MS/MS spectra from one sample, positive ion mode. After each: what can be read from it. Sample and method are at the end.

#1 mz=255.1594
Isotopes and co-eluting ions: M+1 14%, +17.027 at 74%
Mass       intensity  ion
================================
95.0855    4
109.1013   12         C8H13+ loss of C6H10O4
125.0965   3
135.0806   2
137.0964   5          C9H13O+ loss of C5H10O3
139.0755   10         C8H11O2+ loss of C6H12O2
149.1329   7          C11H17+ loss of C3H6O4
151.1484   10         C11H19+ loss of C3H4O4
153.0911   2
167.1433   6          C11H19O+ loss of C3H4O3
191.1432   4
193.1592   4
195.1382   100        C12H19O2+ loss of C2H4O2
255.1589   15         C14H23O4+ (precursor)
-> C14H23O4+; most likely C14H22O4 as [M+H]+. No structure assigned. Confidence 0.91. RT = 0.6 min Energy setting: 30.

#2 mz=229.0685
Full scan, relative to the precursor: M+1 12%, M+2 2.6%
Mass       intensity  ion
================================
212.0658   99         C14H12S+•
229.0685   100        C14H13OS+ (precursor)
-> Composition C14H13OS+; not identified further. Confidence 0.95. RT = 0.6 min Energy setting: 30.
Candidates for C14H12OS [M+H]+, with the chance of each: 2,8-dimethyldibenzothiophene 5-oxide, Cc1ccc2c(c1)-c1cc(C)ccc1S2=O: 0.06 | 3,7-dimethyldibenzothiophene 5-oxide, Cc1ccc2c(c1)S(=O)c1cc(C)ccc1-2: 0.04 | none of these: 0.90

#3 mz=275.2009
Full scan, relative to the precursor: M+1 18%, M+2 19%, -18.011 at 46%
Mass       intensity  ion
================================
119.0852   40         C9H11+ loss of C9H16O2
121.1015   43
131.0858   26         C10H11+ loss of C8H16O2
133.1014   30         C10H13+ loss of C8H14O2
135.0804   46         C9H11O+ loss of C9H16O
145.1015   28         C11H13+ loss of C7H14O2
157.1009   33         C12H13+ loss of C6H14O2
159.1171   47         C12H15+ loss of C6H12O2
173.1327   100        C13H17+ loss of C5H10O2
183.1175   25
199.1482   37         C15H19+ loss of C3H8O2
201.1280   24         C14H17O+ loss of C4H10O
257.1900   51         C18H25O+ loss of H2O
275.2021   70         C18H27O2+ (precursor)
-> Composition C18H27O2+; not identified further. Likely class: Prenol lipids. Confidence 1.00. RT = 0.7 min Energy setting: 30.

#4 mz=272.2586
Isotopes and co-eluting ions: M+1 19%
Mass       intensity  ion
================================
100.0759   53         C5H10NO+ loss of C11H24O
104.0708   2
254.2481   6          C16H32NO+ loss of H2O
272.2587   100        C16H34NO2+ (precursor)
-> C16H34NO2+; most likely C16H33NO2 as [M+H]+. No structure assigned. Confidence 0.96. RT = 0.7 min Energy setting: 30.
Candidates for C16H33NO2 [M+H]+, with the chance of each: 4-dodecyl-4-oxidomorpholin-4-ium, CCCCCCCCCCCC[N+]1([O-])CCOCC1: 0.23 | none of these: 0.77

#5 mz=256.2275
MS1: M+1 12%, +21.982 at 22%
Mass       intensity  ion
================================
81.0701    73         C6H9+ loss of C9H21NO2
83.0856    53         C6H11+ loss of C9H19NO2
95.0858    100        C7H11+ loss of C8H19NO2
97.1015    72         C7H13+ loss of C8H17NO2
109.1015   54         C8H13+ loss of C7H17NO2
111.1172   33         C8H15+ loss of C7H15NO2
121.1016   39
123.1166   35         C9H15+ loss of C6H15NO2
137.1325   20         C10H17+ loss of C5H13NO2
139.1116   21         C9H15O+ loss of C6H15NO
203.1796   68         C15H23+ loss of 2 H2O + NH3
221.1902   54         C15H25O+ loss of H2O + NH3
239.2001   25         C15H27O2+ loss of NH3
256.2273   54         C15H30NO2+ (precursor)
-> Composition C15H30NO2+; not identified further. Confidence 0.99. RT = 0.7 min Energy setting: 30.

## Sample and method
Source: Arabidopsis thaliana
MS platform: Thermo Q Exactive HF hybrid Orbitrap
Material: plant tissue
Method: lipidomics, CSH C18, positive mode
Project: Arabidopsis Nit1 knockout metabolomics
Accession: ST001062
